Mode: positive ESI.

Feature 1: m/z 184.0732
above 20% of base peak: 124.9999 [C2H6O4P+ (loss of C3H9N)]. below 20%: 104.1070 [C5H14NO+ (loss of HPO3)], 166.0632 [C5H13NO3P+ (loss of H2O)], 184.0730 [C5H15NO4P+ precursor].
Annotation?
The ion is C5H15NO4P+. Confidence 1.00. Retention time: 775 s. CE 15.

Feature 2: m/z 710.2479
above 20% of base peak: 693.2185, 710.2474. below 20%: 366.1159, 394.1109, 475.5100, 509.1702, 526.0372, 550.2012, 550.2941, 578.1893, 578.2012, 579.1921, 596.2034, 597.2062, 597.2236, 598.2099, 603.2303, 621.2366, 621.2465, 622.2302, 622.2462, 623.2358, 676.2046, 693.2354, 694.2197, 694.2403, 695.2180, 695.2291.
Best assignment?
Unknown. Retention time: 630 s. CE 15.

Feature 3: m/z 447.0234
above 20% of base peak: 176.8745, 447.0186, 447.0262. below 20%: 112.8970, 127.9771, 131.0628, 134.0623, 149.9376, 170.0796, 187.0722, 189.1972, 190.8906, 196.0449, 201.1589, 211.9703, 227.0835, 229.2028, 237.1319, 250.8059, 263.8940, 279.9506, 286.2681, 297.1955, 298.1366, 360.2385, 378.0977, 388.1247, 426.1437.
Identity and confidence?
No annotation. Retention time: 597 s. CE 15.

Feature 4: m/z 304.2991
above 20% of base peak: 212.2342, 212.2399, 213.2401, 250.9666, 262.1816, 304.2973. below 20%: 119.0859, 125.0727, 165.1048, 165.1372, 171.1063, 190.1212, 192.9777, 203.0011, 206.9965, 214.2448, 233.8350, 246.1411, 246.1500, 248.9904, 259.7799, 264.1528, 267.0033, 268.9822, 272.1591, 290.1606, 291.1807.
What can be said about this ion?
Unassigned. Retention time: 1108 s. CE 15.

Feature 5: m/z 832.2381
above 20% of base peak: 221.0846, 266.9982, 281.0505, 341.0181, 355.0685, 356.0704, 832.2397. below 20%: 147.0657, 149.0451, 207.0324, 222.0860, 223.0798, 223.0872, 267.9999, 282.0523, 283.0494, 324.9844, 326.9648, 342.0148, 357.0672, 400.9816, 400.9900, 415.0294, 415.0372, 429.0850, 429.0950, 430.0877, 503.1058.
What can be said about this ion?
Unknown. Retention time: 1064 s. CE 15.

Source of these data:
MS platform: Waters SYNAPT G2-S
